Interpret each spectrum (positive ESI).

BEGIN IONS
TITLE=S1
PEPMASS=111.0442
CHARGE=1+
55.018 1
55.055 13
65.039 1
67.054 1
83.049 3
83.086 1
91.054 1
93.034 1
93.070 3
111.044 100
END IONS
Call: The ion is C6H7O2+. Retention time: 12.6 min.

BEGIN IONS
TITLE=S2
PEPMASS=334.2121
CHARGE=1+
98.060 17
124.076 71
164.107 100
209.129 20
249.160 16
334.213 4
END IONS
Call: C18H28N3O3+; most likely C18H27N3O3 as [M+H]+. No structure assigned. Retention time: 11.8 min.
Chance of each structure for C18H27N3O3 [M+H]+: O=C1CCCN1C=CCC(CCN1CCCC1=O)N1CCCC1=O (in silico): 0.07; O=C1CCCN1C1CC(N2CCCC2=O)CC(N2CCCC2=O)C1 (in silico): 0.03; other: 0.90

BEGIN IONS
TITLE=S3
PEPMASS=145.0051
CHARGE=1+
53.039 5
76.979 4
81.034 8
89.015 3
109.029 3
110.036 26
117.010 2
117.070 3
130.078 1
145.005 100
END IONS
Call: The ion is C6H6ClO2+. May be an in-source fragment. Retention time: 12.0 min.

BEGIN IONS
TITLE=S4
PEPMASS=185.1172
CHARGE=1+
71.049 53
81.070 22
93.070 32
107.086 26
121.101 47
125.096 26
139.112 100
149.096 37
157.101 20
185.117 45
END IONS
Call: The ion is C10H17O3+. Retention time: 11.7 min.

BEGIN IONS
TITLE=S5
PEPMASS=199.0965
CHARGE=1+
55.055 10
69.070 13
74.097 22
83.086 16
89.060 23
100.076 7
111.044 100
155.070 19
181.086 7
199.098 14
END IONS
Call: The ion is C10H15O4+. Retention time: 12.6 min.

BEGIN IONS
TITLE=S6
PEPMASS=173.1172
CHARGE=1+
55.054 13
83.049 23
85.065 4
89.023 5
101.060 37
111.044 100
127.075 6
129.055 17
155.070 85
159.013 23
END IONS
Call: The ion is C9H17O3+. Retention time: 12.6 min.

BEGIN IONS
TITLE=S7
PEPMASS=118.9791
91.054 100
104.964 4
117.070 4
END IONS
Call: Unassigned. Retention time: 11.7 min.

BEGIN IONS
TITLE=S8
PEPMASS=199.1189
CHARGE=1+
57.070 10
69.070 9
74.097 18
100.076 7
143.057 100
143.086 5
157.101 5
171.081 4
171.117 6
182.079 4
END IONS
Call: C8H15N4O2+; most likely C8H14N4O2 as [M+H]+. No structure assigned. Retention time: 12.3 min.
Chance of each structure for C8H14N4O2 [M+H]+: Terbuthylazine-TP CSCD648241 (LM6), Cn1c(=O)nc(NC(C)(C)C)[nH]c1=O: 0.10; other: 0.90

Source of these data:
Mass spectrometer: Q Exactive HF
Method: LC-HRMS Q Exactive HF, positive mode
Setting: river, Luxembourg monitoring
Material: river surface water
Extract: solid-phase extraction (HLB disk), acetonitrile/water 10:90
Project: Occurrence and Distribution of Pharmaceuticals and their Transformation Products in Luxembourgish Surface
